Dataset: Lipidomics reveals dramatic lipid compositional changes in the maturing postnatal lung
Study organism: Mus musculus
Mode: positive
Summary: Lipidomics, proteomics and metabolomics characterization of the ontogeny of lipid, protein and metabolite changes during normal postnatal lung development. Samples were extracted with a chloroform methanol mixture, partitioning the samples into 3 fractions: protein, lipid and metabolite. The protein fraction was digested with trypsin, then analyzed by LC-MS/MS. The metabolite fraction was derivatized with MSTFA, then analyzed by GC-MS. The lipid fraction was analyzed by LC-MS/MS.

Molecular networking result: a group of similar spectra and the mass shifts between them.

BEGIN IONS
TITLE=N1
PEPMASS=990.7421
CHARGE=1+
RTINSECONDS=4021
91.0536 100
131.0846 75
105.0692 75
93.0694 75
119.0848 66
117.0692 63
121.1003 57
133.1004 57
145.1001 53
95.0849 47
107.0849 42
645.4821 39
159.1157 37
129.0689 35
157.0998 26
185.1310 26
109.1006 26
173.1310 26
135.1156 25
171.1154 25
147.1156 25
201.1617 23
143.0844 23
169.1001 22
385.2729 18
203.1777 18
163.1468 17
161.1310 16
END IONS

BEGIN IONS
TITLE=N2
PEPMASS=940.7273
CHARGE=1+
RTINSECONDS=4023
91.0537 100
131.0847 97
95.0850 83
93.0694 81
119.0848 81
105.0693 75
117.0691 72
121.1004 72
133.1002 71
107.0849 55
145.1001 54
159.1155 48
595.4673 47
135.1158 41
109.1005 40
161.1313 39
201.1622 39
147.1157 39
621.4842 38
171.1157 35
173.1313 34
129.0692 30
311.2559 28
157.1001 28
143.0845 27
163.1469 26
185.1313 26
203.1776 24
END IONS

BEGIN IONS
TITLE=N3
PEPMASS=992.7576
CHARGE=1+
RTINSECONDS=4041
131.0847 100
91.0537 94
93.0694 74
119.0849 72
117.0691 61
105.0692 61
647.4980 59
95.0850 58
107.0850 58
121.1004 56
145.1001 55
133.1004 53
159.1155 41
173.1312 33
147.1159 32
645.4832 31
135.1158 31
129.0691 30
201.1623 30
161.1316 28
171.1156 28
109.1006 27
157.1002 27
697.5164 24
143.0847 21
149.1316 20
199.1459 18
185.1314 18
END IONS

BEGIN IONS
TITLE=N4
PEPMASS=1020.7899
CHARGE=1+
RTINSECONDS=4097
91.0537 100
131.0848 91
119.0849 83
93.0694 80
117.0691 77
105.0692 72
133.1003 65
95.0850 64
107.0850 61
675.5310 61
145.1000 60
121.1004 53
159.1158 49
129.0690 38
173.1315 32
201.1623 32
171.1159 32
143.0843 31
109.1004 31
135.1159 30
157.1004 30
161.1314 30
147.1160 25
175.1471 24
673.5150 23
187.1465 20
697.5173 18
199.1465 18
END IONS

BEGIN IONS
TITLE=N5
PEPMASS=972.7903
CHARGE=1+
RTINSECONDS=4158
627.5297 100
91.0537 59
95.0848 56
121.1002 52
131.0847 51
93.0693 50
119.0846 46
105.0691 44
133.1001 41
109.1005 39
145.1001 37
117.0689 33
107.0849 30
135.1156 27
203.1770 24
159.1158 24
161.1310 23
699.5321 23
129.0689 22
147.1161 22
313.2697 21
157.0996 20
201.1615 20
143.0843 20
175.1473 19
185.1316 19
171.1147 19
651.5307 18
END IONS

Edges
N4 - N3: 28.0323 (+C2H4)
N4 - N1: 30.0477 (+C2H6)
N4 - N2: 80.0626 (+C6H8)
N4 - N5: 47.9995 (+C4)

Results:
N4: Likely formula C67H102O6 ([M+NH4]+, ion C67H106NO6+).
N3: [M+NH4]+ of TG 62:14, C65H98O6 (rule-based lipid annotation). Sum composition; the individual chains are not resolved.
N1: Likely formula C65H96O6 ([M+NH4]+, ion C65H100NO6+).
N2: triacylglycerol; TG 58:12; C61H94O6; [M+NH4]+. Only the total of carbons and double bonds is known.
N5: Tentative composition C63H106NO6+.
